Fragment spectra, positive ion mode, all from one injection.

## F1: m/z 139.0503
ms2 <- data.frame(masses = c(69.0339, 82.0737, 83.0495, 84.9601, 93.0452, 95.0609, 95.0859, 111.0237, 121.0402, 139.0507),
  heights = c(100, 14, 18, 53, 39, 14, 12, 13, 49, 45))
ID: C6H7N2O2+; most likely C6H6N2O2 as [M+H]+. No structure assigned. Elutes at 1.4 min. Energy setting: 35.
Structure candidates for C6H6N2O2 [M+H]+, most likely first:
  Urocanic acid, O=C(O)C=Cc1cnc[nH]1 0.44
  2-(1H-pyrimidin-6-ylidene)acetic acid, O=C(O)C=C1C=CN=CN1 0.10
  2-cyanoethyl-isoxazolin-5-one, N#CCCC1=NOC(=O)C1 0.03
  1H-1,4-diazepine-7-carboxylic acid, O=C(O)C1=CC=NC=CN1 0.03
  3-imino-4H-pyridine-2-carboxylic acid, N=C1CC=CN=C1C(=O)O 0.03
  none of these 0.37
Peaks:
  139.0507 = C6H7N2O2+ (precursor)
  121.0402 = C6H5N2O+ (loss of H2O)
  95.0609 = C5H7N2+ (loss of CO2)
  93.0452 = C5H5N2+ (loss of CH2O2)
  83.0495 = C5H7O+ (loss of CN2O)
  69.0339 = C4H5O+ (loss of C2H2N2O)

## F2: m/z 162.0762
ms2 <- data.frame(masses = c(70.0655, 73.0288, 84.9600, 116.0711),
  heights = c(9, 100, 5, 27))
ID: The ion is C6H12NO4+. Elutes at 1.5 min. Energy setting: 35.
Peaks:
  116.0711 = C5H10NO2+ (loss of CH2O2)
  73.0288 = C3H5O2+ (loss of C3H7NO2)
  70.0655 = C4H8N+ (loss of C2H4O4)

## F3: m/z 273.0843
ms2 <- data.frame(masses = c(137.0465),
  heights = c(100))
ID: The ion is C10H9N8O2+. Class: Imidazopyrimidines. Elutes at 1.6 min. Energy setting: 35.
Peaks:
  137.0465 = C5H5N4O+

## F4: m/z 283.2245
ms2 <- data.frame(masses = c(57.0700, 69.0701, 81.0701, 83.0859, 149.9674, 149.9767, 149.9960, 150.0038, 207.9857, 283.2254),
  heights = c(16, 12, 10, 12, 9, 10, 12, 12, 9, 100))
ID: C15H32NaO3+; most likely C15H32O3 as [M+Na]+. No structure assigned. Class: Organooxygen compounds. Another ion of the same compound would help confirm this. Elutes at 1.5 min. Energy setting: 35.
Peaks:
  283.2254 = C15H32NaO3+ (precursor)
  83.0859 = C6H11+
  81.0701 = C6H9+
  69.0701 = C5H9+
  57.0700 = C4H9+

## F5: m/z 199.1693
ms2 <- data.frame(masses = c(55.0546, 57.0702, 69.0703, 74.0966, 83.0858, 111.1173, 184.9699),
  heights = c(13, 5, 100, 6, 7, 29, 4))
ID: The ion is C12H23O2+. Elutes at 1.4 min. Energy setting: 35.
Peaks:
  111.1173 = C8H15+ (loss of C4H8O2)
  83.0858 = C6H11+
  69.0703 = C5H9+
  57.0702 = C4H9+
  55.0546 = C4H7+

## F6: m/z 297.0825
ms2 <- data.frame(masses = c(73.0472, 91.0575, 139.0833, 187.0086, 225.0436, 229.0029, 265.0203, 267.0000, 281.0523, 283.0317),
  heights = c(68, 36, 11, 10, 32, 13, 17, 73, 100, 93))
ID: Not annotated. Elutes at 1.4 min. Energy setting: 35.

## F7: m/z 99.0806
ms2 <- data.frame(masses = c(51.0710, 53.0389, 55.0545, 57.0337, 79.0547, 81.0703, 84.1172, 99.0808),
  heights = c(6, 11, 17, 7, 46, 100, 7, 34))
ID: C6H11O+; most likely C6H10O as [M+H]+. No structure assigned. Elutes at 1.4 min. Energy setting: 35.
Structure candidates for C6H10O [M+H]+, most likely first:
  Cyclohexanone, O=C1CCCCC1 0.21
  3-methylcyclopentanone, CC1CCC(=O)C1 0.08
  4-hexen-3-one, CC=CC(=O)CC 0.07
  none of these 0.64
Peaks:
  99.0808 = C6H11O+ (precursor)
  81.0703 = C6H9+ (loss of H2O)
  57.0337 = C3H5O+ (loss of C3H6)
  55.0545 = C4H7+ (loss of C2H4O)
  53.0389 = C4H5+ (loss of C2H6O)

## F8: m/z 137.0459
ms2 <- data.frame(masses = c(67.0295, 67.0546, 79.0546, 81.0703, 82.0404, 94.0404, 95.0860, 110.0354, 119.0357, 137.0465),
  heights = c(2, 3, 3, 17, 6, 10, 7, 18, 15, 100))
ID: Neutral formula C5H4N4O ([M+H]+); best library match Hypoxanthine, SMILES [nH]1cnc2[nH]cnc2c1=O. Compound class: Organoheterocyclic compounds > Imidazopyrimidines. Elutes at 1.7 min. Energy setting: 35.
Peaks:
  137.0465 = C5H5N4O+ (precursor)
  119.0357 = C5H3N4+ (loss of H2O)
  110.0354 = C4H4N3O+ (loss of HCN)
  94.0404 = C4H4N3+ (loss of HNCO)
  82.0404 = C3H4N3+ (loss of C2HNO)
  67.0295 = C3H3N2+ (loss of C2H2N2O)

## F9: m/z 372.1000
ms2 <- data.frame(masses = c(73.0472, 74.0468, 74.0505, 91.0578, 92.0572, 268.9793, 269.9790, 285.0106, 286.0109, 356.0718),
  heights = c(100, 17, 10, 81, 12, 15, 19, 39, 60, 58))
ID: Not annotated. Elutes at 1.6 min. Energy setting: 35.

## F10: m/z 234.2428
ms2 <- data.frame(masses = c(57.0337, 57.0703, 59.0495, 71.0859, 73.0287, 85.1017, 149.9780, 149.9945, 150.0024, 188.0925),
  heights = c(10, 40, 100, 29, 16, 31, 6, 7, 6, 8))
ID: C13H32NO2+; most likely C13H28O2 as [M+NH4]+. No structure assigned. Class: Organooxygen compounds. Elutes at 1.6 min. Energy setting: 35.
Peaks:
  85.1017 = C6H13+
  71.0859 = C5H11+
  59.0495 = C3H7O+
  57.0703 = C4H9+
  57.0337 = C3H5O+

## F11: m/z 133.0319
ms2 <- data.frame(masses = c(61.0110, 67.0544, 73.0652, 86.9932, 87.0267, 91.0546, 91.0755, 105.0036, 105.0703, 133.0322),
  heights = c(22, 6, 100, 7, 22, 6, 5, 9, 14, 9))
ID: The ion is C5H9O2S+. Elutes at 1.4 min. Energy setting: 35.
Peaks:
  133.0322 = C5H9O2S+ (precursor)
  87.0267 = C4H7S+ (loss of CH2O2)
  73.0652 = C4H9O+ (loss of COS)
  67.0544 = C5H7+ (loss of H2O2S)
  61.0110 = C2H5S+ (loss of C3H4O2)

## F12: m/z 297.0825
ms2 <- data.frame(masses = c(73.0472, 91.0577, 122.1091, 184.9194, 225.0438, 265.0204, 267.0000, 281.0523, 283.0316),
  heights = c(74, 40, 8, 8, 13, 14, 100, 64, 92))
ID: No annotation. Elutes at 1.6 min. Energy setting: 35.

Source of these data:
Sample origin: Vibrio cholerae
MS platform: Thermo Fusion Orbitrap
Method: rp pos
Strain: N16961 background
Material: bacterial cells
Run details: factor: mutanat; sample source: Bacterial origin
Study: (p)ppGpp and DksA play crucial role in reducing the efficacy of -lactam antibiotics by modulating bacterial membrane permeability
